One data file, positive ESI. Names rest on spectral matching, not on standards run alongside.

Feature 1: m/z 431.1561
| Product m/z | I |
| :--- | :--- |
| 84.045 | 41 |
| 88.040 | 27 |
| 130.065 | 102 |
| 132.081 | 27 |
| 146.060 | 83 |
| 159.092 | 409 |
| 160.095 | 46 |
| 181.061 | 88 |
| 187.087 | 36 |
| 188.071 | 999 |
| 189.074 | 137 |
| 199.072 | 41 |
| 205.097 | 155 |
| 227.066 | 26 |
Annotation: C20H23N4O7+; most likely C20H22N4O7 as [M+H]+. No structure assigned. (p = 0.99). Elutes at 10.2 min.
Ranked candidates: O=C(O)CC(NC(=O)C1CCC(=O)N1)C(=O)NC(Cc1c[nH]c2ccccc12)C(=O)O as [M+H]+ (in silico), p=18%; NC(CCC(=O)O)C(=O)NC(CC(=O)O)C(=O)NC(Cc1c[nH]c2ccccc12)C(=O)O as [M+H-H2O]+, p=6%; none of these, p=76%
Peak assignments: 205.097 C11H13N2O2+; 199.072 C8H11N2O4+; 188.071 C11H10NO2+; 181.061 C8H9N2O3+; 159.092 C10H11N2+; 146.060 C9H8NO+; 130.065 C9H8N+; 84.045 C4H6NO+

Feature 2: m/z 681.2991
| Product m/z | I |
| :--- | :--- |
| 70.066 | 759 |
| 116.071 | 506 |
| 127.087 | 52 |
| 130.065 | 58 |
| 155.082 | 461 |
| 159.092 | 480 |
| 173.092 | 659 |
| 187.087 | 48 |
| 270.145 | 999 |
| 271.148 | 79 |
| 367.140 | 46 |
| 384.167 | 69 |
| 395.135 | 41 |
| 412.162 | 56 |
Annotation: C32H41N8O9+; most likely C32H40N8O9 as [M+H]+. No structure assigned. Class: Polypeptides. (p = 0.99). Elutes at 12.0 min.
Ranked candidates for C32H40N8O9 [M+H]+: NC(=O)CC(NC(=O)C1CCC(=O)N1)C(=O)NC(Cc1c[nH]c2ccccc12)C(=O)N1CCCC1C(=O)NCC(=O)N1CCCC1C(=O)O (in silico), p=21%; none of these, p=79%
Peak assignments: 412.162 C19H26NO9+; 395.135 C19H23O9+; 384.167 C18H26NO8+; 367.140 C18H23O8+; 270.145 C10H18N6O3+•; 187.087 C11H11N2O+; 173.092 C7H13N2O3+; 159.092 C10H11N2+; 155.082 C7H11N2O2+; 130.065 C9H8N+; 127.087 C6H11N2O+; 116.071 C5H10NO2+; 70.066 C4H8N+

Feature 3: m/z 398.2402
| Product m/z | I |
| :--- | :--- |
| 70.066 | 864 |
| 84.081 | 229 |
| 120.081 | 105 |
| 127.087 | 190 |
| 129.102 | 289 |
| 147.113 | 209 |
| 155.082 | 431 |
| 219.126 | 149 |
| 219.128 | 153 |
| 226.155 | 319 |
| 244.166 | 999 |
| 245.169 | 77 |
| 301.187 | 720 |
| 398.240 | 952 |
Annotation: C18H32N5O5+; most likely C18H31N5O5 as [M+H]+. No structure assigned. Class: Polypeptides. (p = 0.98). Elutes at 7.3 min.
Ranked candidates for C18H31N5O5 [M+H]+: NCCCCC(NC(=O)C1CCCN1C(=O)CNC(=O)C1CCCN1)C(=O)O (in silico), p=17%; none of these, p=83%
Peak assignments: 398.240 C18H32N5O5+ precursor; 244.166 C11H22N3O3+; 226.155 C11H20N3O2+; 219.126 C13H17NO2+•; 155.082 C7H11N2O2+; 147.113 C6H15N2O2+; 129.102 C6H13N2O+; 127.087 C6H11N2O+; 120.081 C8H10N+; 84.081 C5H10N+; 70.066 C4H8N+

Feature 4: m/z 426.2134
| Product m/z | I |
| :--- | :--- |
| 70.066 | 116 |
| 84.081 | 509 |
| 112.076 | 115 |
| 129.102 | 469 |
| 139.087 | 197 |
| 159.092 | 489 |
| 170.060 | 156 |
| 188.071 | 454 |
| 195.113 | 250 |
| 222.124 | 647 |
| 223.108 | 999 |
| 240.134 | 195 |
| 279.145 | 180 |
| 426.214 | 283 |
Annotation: Composition C22H28N5O4+; not identified further. (p = 0.97). Elutes at 8.7 min.
Peak assignments: 426.214 C22H28N5O4+ precursor; 279.145 C13H19N4O3+; 240.134 C11H18N3O3+; 223.108 C11H15N2O3+; 222.124 C11H16N3O2+; 195.113 C10H15N2O2+; 188.071 C11H10NO2+; 170.060 C11H8NO+; 159.092 C10H11N2+; 139.087 C7H11N2O+; 129.102 C6H13N2O+; 112.076 C6H10NO+; 84.081 C5H10N+; 70.066 C4H8N+

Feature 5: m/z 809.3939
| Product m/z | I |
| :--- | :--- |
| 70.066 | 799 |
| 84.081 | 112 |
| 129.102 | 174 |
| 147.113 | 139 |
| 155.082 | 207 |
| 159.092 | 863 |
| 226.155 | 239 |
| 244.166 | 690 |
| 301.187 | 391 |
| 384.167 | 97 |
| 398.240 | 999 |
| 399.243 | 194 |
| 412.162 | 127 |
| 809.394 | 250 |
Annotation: C38H53N10O10+; most likely C38H52N10O10 as [M+H]+. No structure assigned. Class: Peptidomimetics. (p = 0.95). Elutes at 10.2 min.
Ranked candidates for C38H52N10O10 [M+H]+: NCCCCC(NC(=O)C1CCCN1C(=O)CNC(=O)C1CCCN1C(=O)C(Cc1c[nH]c2ccccc12)NC(=O)C(CC(N)=O)NC(=O)C1CCC(=O)N1)C(=O)O (in silico), p=13%; none of these, p=87%
Peak assignments: 809.394 C38H53N10O10+ precursor; 412.162 C19H26NO9+; 398.240 C17H36NO9+; 384.167 C18H26NO8+; 301.187 C11H23N7O3+•; 244.166 C11H22N3O3+; 226.155 C11H20N3O2+; 159.092 C10H11N2+; 155.082 C7H11N2O2+; 147.113 C6H15N2O2+; 129.102 C6H13N2O+; 84.081 C5H10N+; 70.066 C4H8N+

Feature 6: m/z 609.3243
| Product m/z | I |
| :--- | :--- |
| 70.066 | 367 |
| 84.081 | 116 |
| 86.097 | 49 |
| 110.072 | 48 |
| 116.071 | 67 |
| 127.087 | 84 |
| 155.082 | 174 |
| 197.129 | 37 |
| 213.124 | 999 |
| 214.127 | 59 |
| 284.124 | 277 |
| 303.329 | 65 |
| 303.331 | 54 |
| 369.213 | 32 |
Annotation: C28H45N6O9+; most likely C28H44N6O9 as [M+H]+. No structure assigned. Class: Polypeptides. (p = 0.97). Elutes at 6.8 min.
Peak assignments: 284.124 C12H18N3O5+; 213.124 C10H17N2O3+; 155.082 C7H11N2O2+; 127.087 C6H11N2O+; 116.071 C5H10NO2+; 110.072 C5H8N3+; 86.097 C5H12N+; 84.081 C5H10N+; 70.066 C4H8N+

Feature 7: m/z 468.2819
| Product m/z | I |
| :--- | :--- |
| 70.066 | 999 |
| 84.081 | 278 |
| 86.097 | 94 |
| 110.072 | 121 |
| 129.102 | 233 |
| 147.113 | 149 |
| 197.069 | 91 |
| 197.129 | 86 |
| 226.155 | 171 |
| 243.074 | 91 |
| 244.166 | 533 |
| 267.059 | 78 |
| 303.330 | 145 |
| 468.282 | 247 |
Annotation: C22H38N5O6+; most likely C22H37N5O6 as [M+H]+. No structure assigned. (p = 0.95). Elutes at 6.9 min.
Ranked candidates for C22H37N5O6 [M+H]+: CC(C)CC(NC(=O)C1CCC(=O)N1)C(=O)N1CCCC1C(=O)NC(CCCCN)C(=O)O (in silico), p=12%; CCC(C)C(NC(=O)C1CCC(=O)N1)C(=O)N1CCCC1C(=O)NC(CCCCN)C(=O)O (in silico), p=6%; none of these, p=82%
Peak assignments: 468.282 C22H38N5O6+ precursor; 244.166 C11H22N3O3+; 243.074 C8H11N4O5+; 226.155 C11H20N3O2+; 197.129 C10H17N2O2+; 147.113 C6H15N2O2+; 129.102 C6H13N2O+; 110.072 C5H8N3+; 86.097 C5H12N+; 84.081 C5H10N+; 70.066 C4H8N+

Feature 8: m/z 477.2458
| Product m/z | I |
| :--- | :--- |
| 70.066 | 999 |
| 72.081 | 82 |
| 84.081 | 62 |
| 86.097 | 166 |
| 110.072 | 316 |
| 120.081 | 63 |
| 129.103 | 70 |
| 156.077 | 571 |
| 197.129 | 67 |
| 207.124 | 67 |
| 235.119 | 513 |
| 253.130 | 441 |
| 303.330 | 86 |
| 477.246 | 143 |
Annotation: C22H33N6O6+; most likely C22H32N6O6 as [M+H]+. No structure assigned. Class: Polypeptides. (p = 0.90). Elutes at 7.1 min.
Peak assignments: 477.246 C22H33N6O6+ precursor; 253.130 C11H17N4O3+; 197.129 C10H17N2O2+; 156.077 C6H10N3O2+; 129.103 C6H13N2O+; 120.081 C8H10N+; 110.072 C5H8N3+; 86.097 C5H12N+; 84.081 C5H10N+; 72.081 C4H10N+; 70.066 C4H8N+

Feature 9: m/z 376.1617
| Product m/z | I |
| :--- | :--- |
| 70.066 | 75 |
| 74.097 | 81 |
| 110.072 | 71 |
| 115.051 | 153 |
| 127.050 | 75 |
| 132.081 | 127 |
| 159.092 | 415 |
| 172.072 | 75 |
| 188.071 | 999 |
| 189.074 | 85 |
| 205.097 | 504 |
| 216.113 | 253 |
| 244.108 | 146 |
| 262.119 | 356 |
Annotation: C17H22N5O5+; most likely C17H21N5O5 as [M+H]+. No structure assigned. Class: Polypeptides. (p = 0.99). Elutes at 7.2 min.
Ranked candidates for C17H21N5O5 [M+H]+: NCC(=O)NCC(=O)NCC(=O)NC(Cc1c[nH]c2ccccc12)C(=O)O (in silico), p=16%; none of these, p=84%
Peak assignments: 262.119 C13H16N3O3+; 244.108 C13H14N3O2+; 216.113 C12H14N3O+; 205.097 C11H13N2O2+; 188.071 C11H10NO2+; 172.072 C6H10N3O3+; 159.092 C10H11N2+; 132.081 C9H10N+; 127.050 C5H7N2O2+; 115.051 C4H7N2O2+; 110.072 C5H8N3+; 74.097 C4H12N+; 70.066 C4H8N+

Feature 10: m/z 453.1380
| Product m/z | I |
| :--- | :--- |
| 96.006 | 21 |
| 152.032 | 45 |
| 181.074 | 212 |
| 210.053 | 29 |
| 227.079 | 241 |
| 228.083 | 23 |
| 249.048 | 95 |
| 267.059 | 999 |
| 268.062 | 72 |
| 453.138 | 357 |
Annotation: C20H22N4NaO7+; most likely C20H22N4O7 as [M+Na]+. No structure assigned. Class: Carboxylic acids and derivatives. Another ion of the same compound would help confirm this. (p = 0.92). Elutes at 10.2 min.
Peak assignments: 453.138 C20H22N4NaO7+ precursor; 267.059 C9H12N2NaO6+; 181.074 C10H10N2Na+; 152.032 C5H7NNaO3+

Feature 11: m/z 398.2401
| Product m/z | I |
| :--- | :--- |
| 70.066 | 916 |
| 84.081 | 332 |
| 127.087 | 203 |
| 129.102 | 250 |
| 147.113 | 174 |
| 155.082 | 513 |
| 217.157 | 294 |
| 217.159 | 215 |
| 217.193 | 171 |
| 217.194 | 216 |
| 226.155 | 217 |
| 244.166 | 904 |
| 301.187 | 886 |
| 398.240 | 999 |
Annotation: C18H32N5O5+; most likely C18H31N5O5 as [M+H]+. No structure assigned. Class: Polypeptides. (p = 0.96). Elutes at 8.0 min.
Ranked candidates for C18H31N5O5 [M+H]+: NCCCCC(NC(=O)C1CCCN1C(=O)CNC(=O)C1CCCN1)C(=O)O (in silico), p=17%; none of these, p=83%
Peak assignments: 398.240 C18H32N5O5+ precursor; 244.166 C11H22N3O3+; 226.155 C11H20N3O2+; 217.159 C15H21O+; 155.082 C7H11N2O2+; 147.113 C6H15N2O2+; 129.102 C6H13N2O+; 127.087 C6H11N2O+; 84.081 C5H10N+; 70.066 C4H8N+

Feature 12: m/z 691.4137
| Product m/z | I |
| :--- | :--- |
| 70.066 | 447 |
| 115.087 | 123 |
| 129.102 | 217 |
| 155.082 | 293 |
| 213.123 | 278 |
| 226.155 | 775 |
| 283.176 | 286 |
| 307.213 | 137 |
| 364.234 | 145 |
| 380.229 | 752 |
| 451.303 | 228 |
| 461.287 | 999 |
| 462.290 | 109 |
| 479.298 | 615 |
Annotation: C33H55N8O8+; most likely C33H54N8O8 as [M+H]+. No structure assigned. Class: Polypeptides. (p = 0.99). Elutes at 12.6 min.
Ranked candidates for C33H54N8O8 [M+H]+: CC(C)C(NC(=O)C(CCCCN)NC(=O)C1CCCN1C(=O)CNC(=O)C1CCCN1)C(=O)N1CCCC1C(=O)N1CCCC1C(=O)O (in silico), p=21%; none of these, p=79%
Peak assignments: 461.287 C22H41N2O8+; 451.303 C21H43N2O8+; 380.229 C17H34NO8+; 364.234 C17H34NO7+; 307.213 C15H31O6+; 283.176 C12H27O7+; 226.155 C11H20N3O2+; 213.123 C10H17N2O3+; 155.082 C7H11N2O2+; 129.102 C6H13N2O+; 115.087 C5H11N2O+; 70.066 C4H8N+

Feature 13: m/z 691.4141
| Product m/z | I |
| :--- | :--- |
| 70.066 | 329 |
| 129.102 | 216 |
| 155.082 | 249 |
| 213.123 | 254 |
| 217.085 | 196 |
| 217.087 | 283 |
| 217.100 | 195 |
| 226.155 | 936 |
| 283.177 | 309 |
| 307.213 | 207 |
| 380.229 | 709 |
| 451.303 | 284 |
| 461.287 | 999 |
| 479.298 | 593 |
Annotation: C33H55N8O8+; most likely C33H54N8O8 as [M+H]+. No structure assigned. Class: Polypeptides. (p = 0.96). Elutes at 14.7 min.
Ranked candidates for C33H54N8O8 [M+H]+: CC(C)C(NC(=O)C(CCCCN)NC(=O)C1CCCN1C(=O)CNC(=O)C1CCCN1)C(=O)N1CCCC1C(=O)N1CCCC1C(=O)O (in silico), p=21%; none of these, p=79%
Peak assignments: 461.287 C22H41N2O8+; 451.303 C21H43N2O8+; 380.229 C17H34NO8+; 307.213 C15H31O6+; 226.155 C11H20N3O2+; 217.087 C13H13O3+; 217.085 C11H11N3O2+•; 213.123 C10H17N2O3+; 155.082 C7H11N2O2+; 129.102 C6H13N2O+; 70.066 C4H8N+

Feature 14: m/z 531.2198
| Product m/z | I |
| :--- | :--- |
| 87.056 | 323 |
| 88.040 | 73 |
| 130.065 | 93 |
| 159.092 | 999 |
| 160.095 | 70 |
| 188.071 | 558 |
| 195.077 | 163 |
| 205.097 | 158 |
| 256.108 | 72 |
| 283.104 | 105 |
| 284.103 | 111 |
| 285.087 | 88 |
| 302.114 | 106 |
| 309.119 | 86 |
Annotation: C24H31N6O8+; most likely C24H30N6O8 as [M+H]+. No structure assigned. (p = 0.99). Elutes at 9.8 min.
Ranked candidates for C24H30N6O8 [M+H]+: CC(O)C(NC(=O)C1CCC(=O)N1)C(=O)NC(CC(N)=O)C(=O)NC(Cc1c[nH]c2ccccc12)C(=O)O (in silico), p=17%; none of these, p=83%
Peak assignments: 302.114 C13H14N6O3+•; 284.103 C13H12N6O2+•; 205.097 C11H13N2O2+; 195.077 C9H11N2O3+; 188.071 C11H10NO2+; 159.092 C10H11N2+; 130.065 C9H8N+; 88.040 C3H6NO2+; 87.056 C3H7N2O+

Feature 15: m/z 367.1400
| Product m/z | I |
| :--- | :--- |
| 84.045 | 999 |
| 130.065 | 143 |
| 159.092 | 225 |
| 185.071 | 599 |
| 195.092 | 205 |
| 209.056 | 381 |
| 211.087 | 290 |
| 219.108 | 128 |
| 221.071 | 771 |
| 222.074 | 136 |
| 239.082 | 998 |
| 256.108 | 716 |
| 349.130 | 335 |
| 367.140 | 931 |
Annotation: Composition C19H19N4O4+; not identified further. (p = 0.97). Elutes at 10.2 min.
Peak assignments: 367.140 C19H19N4O4+ precursor; 256.108 C14H14N3O2+; 239.082 C14H11N2O2+; 221.071 C14H9N2O+; 211.087 C13H11N2O+; 209.056 C9H9N2O4+; 195.092 C13H11N2+; 185.071 C11H9N2O+; 159.092 C10H11N2+; 130.065 C9H8N+; 84.045 C4H6NO+

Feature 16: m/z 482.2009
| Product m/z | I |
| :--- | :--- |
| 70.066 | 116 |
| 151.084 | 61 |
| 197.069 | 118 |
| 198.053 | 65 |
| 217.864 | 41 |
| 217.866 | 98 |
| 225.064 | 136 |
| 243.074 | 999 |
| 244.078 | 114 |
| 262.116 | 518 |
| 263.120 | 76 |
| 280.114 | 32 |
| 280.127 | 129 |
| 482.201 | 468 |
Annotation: C22H29N5NaO6+; most likely C22H29N5O6 as [M+Na]+. No structure assigned. Class: Carboxylic acids and derivatives. (p = 0.94). Elutes at 5.7 min.
Ranked candidates for C22H29N5O6 [M+Na]+: NCCCCC(NC(=O)C1CCC(=O)N1)C(=O)NC(Cc1c[nH]c2ccc(O)cc12)C(=O)O (in silico), p=22%; none of these, p=78%
Peak assignments: 482.201 C22H29N5NaO6+ precursor; 198.053 C10H9NNaO2+; 197.069 C10H10N2NaO+; 151.084 C6H12N2NaO+; 70.066 C4H8N+

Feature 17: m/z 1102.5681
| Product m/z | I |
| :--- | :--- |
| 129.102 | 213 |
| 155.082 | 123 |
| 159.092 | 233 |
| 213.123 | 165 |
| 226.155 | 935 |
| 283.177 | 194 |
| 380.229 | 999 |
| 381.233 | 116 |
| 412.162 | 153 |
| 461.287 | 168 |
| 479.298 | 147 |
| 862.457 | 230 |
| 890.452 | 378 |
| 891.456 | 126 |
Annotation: C53H76N13O13+; most likely C53H75N13O13 as [M+H]+. No structure assigned. (p = 0.90). Elutes at 12.9 min.
Peak assignments: 890.452 C38H60N13O12+; 412.162 C19H26NO9+; 380.229 C17H34NO8+; 226.155 C11H20N3O2+; 213.123 C10H17N2O3+; 159.092 C10H11N2+; 155.082 C7H11N2O2+; 129.102 C6H13N2O+

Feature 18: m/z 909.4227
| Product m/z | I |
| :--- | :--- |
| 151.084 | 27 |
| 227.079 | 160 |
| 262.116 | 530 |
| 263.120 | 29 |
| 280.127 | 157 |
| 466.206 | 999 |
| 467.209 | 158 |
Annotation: Composition C44H58N10NaO10+; not identified further. Class: Carboxylic acids and derivatives. (p = 0.96). Elutes at 8.7 min.

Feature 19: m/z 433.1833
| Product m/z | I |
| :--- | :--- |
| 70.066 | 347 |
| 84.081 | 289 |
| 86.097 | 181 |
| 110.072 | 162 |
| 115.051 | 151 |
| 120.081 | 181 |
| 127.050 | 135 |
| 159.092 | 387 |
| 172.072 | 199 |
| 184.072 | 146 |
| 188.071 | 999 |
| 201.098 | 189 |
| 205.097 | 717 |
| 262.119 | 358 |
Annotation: C19H25N6O6+; most likely C19H24N6O6 as [M+H]+. No structure assigned. Class: Polypeptides. (p = 0.96). Elutes at 7.1 min.
Peak assignments: 262.119 C13H16N3O3+; 205.097 C11H13N2O2+; 201.098 C7H13N4O3+; 188.071 C11H10NO2+; 184.072 C7H10N3O3+; 172.072 C6H10N3O3+; 159.092 C10H11N2+; 127.050 C5H7N2O2+; 120.081 C8H10N+; 115.051 C4H7N2O2+; 110.072 C5H8N3+; 86.097 C5H12N+; 84.081 C5H10N+; 70.066 C4H8N+

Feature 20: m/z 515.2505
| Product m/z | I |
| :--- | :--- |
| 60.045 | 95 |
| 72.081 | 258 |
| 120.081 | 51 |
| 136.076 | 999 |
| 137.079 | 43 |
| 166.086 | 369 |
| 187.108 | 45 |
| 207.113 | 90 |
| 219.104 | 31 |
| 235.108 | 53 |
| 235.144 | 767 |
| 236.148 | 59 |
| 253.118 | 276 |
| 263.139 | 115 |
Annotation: Composition C26H35N4O7+; not identified further. Class: Carboxylic acids and derivatives. (p = 1.00). Elutes at 11.4 min.
Peak assignments: 263.139 C14H19N2O3+; 253.118 C12H17N2O4+; 235.144 C13H19N2O2+; 235.108 C12H15N2O3+; 207.113 C11H15N2O2+; 187.108 C8H15N2O3+; 166.086 C9H12NO2+; 136.076 C8H10NO+; 120.081 C8H10N+; 72.081 C4H10N+; 60.045 C2H6NO+

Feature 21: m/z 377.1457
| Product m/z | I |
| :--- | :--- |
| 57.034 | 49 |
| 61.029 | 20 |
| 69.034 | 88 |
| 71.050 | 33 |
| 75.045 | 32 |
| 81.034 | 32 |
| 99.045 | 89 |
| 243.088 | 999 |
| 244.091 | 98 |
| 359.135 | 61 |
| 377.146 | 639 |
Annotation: [M+H]+ of Riboflavin (C17H20N4O6); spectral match. Cc1cc2nc3c(=O)[nH]c(=O)nc-3n(CC(O)C(O)C(O)CO)c2cc1C. (Pteridines and derivatives). Elutes at 7.5 min.
Peak assignments: 377.146 C17H21N4O6+ precursor; 99.045 C5H7O2+; 81.034 C5H5O+; 75.045 C3H7O2+; 71.050 C4H7O+; 69.034 C4H5O+; 61.029 C2H5O2+; 57.034 C3H5O+

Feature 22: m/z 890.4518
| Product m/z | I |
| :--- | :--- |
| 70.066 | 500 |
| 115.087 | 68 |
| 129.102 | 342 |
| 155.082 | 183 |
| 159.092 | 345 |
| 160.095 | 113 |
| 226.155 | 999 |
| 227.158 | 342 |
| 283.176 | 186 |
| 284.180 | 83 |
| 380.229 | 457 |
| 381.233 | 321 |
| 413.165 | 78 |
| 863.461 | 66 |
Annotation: C43H60N11O10+; most likely C43H59N11O10 as [M+H]+. No structure assigned. (p = 0.95). Elutes at 12.6 min.
Peak assignments: 381.233 C11H29N10O5+; 380.229 C17H34NO8+; 283.176 C12H27O7+; 226.155 C11H20N3O2+; 159.092 C10H11N2+; 155.082 C7H11N2O2+; 129.102 C6H13N2O+; 115.087 C5H11N2O+; 70.066 C4H8N+

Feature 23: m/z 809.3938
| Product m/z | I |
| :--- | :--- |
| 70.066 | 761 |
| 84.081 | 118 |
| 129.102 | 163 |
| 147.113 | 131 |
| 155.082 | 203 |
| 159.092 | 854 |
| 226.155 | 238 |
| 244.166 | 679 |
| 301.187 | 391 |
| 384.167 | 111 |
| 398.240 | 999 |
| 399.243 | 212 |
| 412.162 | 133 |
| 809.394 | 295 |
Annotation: C38H53N10O10+; most likely C38H52N10O10 as [M+H]+. No structure assigned. (p = 0.95). Elutes at 9.7 min.
Ranked candidates for C38H52N10O10 [M+H]+: NCCCCC(NC(=O)C1CCCN1C(=O)CNC(=O)C1CCCN1C(=O)C(Cc1c[nH]c2ccccc12)NC(=O)C(CC(N)=O)NC(=O)C1CCC(=O)N1)C(=O)O (in silico), p=13%; none of these, p=87%
Peak assignments: 809.394 C38H53N10O10+ precursor; 412.162 C19H26NO9+; 398.240 C17H36NO9+; 384.167 C18H26NO8+; 301.187 C11H23N7O3+•; 244.166 C11H22N3O3+; 226.155 C11H20N3O2+; 159.092 C10H11N2+; 155.082 C7H11N2O2+; 147.113 C6H15N2O2+; 129.102 C6H13N2O+; 84.081 C5H10N+; 70.066 C4H8N+

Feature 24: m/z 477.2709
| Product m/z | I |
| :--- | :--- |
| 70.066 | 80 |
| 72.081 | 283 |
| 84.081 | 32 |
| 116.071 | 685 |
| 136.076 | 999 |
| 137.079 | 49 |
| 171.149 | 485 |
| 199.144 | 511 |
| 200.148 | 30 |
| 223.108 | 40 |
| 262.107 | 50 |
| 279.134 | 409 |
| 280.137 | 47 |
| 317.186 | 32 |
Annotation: C24H37N4O6+; most likely C24H36N4O6 as [M+H]+. No structure assigned. (p = 0.99). Elutes at 8.1 min.
Ranked candidates for C24H36N4O6 [M+H]+: CC(C)C(N)C(=O)NC(C(=O)NC(Cc1ccc(O)cc1)C(=O)N1CCCC1C(=O)O)C(C)C (in silico), p=22%; none of these, p=78%
Peak assignments: 279.134 C14H19N2O4+; 262.107 C14H16NO4+; 223.108 C11H15N2O3+; 199.144 C10H19N2O2+; 171.149 C9H19N2O+; 136.076 C8H10NO+; 116.071 C5H10NO2+; 72.081 C4H10N+; 70.066 C4H8N+

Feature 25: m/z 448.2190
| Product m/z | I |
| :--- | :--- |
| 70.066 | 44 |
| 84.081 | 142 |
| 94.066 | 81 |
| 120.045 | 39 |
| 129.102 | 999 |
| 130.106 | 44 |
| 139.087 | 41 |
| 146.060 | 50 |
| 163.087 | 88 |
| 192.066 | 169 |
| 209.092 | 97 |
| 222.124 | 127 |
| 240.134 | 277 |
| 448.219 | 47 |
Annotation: C21H30N5O6+; most likely C21H29N5O6 as [M+H]+. No structure assigned. (p = 0.95). Elutes at 6.7 min.
Ranked candidates for C21H29N5O6 [M+H]+: NCCCCC(NC(=O)C1CCC(=O)N1)C(=O)NC(CC(=O)c1ccccc1N)C(=O)O (in silico), p=16%; none of these, p=84%
Peak assignments: 448.219 C21H30N5O6+ precursor; 240.134 C11H18N3O3+; 222.124 C11H16N3O2+; 209.092 C10H13N2O3+; 192.066 C10H10NO3+; 163.087 C9H11N2O+; 146.060 C9H8NO+; 139.087 C7H11N2O+; 129.102 C6H13N2O+; 94.066 C6H8N+; 84.081 C5H10N+; 70.066 C4H8N+

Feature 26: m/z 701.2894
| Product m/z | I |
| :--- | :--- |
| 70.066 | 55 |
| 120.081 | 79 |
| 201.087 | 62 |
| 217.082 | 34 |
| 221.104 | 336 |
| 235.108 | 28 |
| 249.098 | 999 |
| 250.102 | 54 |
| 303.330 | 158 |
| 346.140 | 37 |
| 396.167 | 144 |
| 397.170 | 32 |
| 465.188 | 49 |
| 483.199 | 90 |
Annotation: C31H41N8O11+; most likely C31H40N8O11 as [M+H]+. No structure assigned. Class: Polypeptides. (p = 0.94). Elutes at 7.2 min.
Ranked candidates for C31H40N8O11 [M+H]+: CC(NC(=O)C(CCC(=O)O)NC(=O)C(CO)NC(=O)C(Cc1ccccc1)NC(=O)C(Cc1cnc[nH]1)NC(=O)C1CCC(=O)N1)C(=O)O (in silico), p=21%; none of these, p=79%
Peak assignments: 465.188 C22H29N2O9+; 396.167 C19H26NO8+; 201.087 C8H13N2O4+; 120.081 C8H10N+; 70.066 C4H8N+

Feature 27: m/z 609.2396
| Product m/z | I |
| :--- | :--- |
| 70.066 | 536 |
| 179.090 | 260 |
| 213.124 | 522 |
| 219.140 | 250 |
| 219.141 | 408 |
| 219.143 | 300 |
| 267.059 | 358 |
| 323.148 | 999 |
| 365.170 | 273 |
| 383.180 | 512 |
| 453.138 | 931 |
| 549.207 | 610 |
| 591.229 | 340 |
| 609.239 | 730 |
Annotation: Level 4: C29H30F2N8O5 | [M+H]+. Elutes at 7.5 min.
Peak assignments: 609.239 C29H31F2N8O5+ precursor; 591.229 C29H29F2N8O4+ loss of H2O; 549.207 C28H27F2N6O4+ loss of CH4N2O; 219.143 C9H17F2N4+; 70.066 C4H8N+

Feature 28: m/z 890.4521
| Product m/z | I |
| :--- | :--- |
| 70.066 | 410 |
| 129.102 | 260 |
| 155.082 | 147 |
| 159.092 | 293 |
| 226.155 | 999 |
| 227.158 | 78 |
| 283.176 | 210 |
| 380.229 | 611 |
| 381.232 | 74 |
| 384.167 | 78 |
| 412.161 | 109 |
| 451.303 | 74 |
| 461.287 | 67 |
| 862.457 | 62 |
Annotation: C43H60N11O10+; most likely C43H59N11O10 as [M+H]+. No structure assigned. (p = 0.96). Elutes at 13.6 min.
Peak assignments: 461.287 C22H41N2O8+; 412.161 C19H26NO9+; 384.167 C18H26NO8+; 380.229 C17H34NO8+; 283.176 C12H27O7+; 226.155 C11H20N3O2+; 159.092 C10H11N2+; 155.082 C7H11N2O2+; 129.102 C6H13N2O+; 70.066 C4H8N+

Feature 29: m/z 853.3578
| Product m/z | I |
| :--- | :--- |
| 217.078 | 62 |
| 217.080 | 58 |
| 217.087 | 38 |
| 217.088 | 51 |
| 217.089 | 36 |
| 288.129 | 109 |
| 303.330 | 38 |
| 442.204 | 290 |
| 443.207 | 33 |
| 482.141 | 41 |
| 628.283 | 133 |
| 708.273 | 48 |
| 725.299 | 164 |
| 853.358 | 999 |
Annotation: No annotation. Elutes at 10.0 min.

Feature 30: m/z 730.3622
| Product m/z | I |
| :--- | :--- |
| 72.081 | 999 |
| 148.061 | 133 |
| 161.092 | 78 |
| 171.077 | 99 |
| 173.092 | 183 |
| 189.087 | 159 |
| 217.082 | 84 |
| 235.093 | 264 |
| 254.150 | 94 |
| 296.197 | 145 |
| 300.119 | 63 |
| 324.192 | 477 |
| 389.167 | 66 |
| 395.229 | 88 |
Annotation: C31H52N7O13+; most likely C31H51N7O13 as [M+H]+. No structure assigned. Class: Polypeptides. (p = 0.94). Elutes at 8.9 min.
Peak assignments: 324.192 C14H24N6O3+•; 296.197 C15H26N3O3+; 254.150 C12H20N3O3+; 235.093 C8H15N2O6+; 217.082 C8H13N2O5+; 189.087 C7H13N2O4+; 173.092 C7H13N2O3+; 171.077 C7H11N2O3+; 161.092 C6H13N2O3+; 148.061 C5H10NO4+; 72.081 C4H10N+

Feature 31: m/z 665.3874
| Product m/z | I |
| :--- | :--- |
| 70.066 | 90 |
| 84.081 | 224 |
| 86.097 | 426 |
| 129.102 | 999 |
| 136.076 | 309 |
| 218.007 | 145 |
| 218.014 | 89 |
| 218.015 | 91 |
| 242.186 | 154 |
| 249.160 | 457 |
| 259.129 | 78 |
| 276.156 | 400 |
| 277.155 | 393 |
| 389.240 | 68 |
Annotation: C32H53N6O9+; most likely C32H52N6O9 as [M+H]+. No structure assigned. (p = 0.98). Elutes at 8.5 min.
Peak assignments: 277.155 C15H21N2O3+; 276.156 C11H22N3O5+; 259.129 C11H19N2O5+; 249.160 C14H21N2O2+; 242.186 C12H24N3O2+; 136.076 C8H10NO+; 129.102 C6H13N2O+; 86.097 C5H12N+; 84.081 C5H10N+; 70.066 C4H8N+

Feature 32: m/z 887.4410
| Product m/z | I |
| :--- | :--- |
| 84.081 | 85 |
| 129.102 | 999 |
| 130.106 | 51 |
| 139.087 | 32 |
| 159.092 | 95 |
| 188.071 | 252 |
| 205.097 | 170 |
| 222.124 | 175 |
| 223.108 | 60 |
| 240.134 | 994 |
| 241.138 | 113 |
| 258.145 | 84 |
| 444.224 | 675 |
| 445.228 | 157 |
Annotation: Composition C44H59N10O10+; not identified further. Class: Carboxylic acids and derivatives. (p = 0.98). Elutes at 8.6 min.
Peak assignments: 444.224 C21H34NO9+; 258.145 C11H20N3O4+; 240.134 C11H18N3O3+; 223.108 C11H15N2O3+; 222.124 C11H16N3O2+; 205.097 C11H13N2O2+; 188.071 C11H10NO2+; 159.092 C10H11N2+; 129.102 C6H13N2O+; 84.081 C5H10N+

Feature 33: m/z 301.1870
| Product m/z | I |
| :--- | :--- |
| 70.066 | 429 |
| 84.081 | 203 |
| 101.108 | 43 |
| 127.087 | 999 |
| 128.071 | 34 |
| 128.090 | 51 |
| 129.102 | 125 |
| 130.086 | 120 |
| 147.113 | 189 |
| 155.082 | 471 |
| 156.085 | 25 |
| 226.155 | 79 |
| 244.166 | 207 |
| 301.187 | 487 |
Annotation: Composition C13H25N4O4+; not identified further. (p = 1.00). Elutes at 10.0 min.
Peak assignments: 301.187 C13H25N4O4+ precursor; 244.166 C11H22N3O3+ loss of C2H3NO; 226.155 C11H20N3O2+ loss of C2H5NO2; 155.082 C7H11N2O2+; 147.113 C6H15N2O2+; 130.086 C6H12NO2+; 129.102 C6H13N2O+; 127.087 C6H11N2O+; 101.108 C5H13N2+; 84.081 C5H10N+; 70.066 C4H8N+

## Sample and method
Source: Vipera
Mass spectrometer: Q Exactive HF
Preparation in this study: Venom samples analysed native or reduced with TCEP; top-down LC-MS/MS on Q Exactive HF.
This injection: treatment: native (not reduced); material: venom
Project: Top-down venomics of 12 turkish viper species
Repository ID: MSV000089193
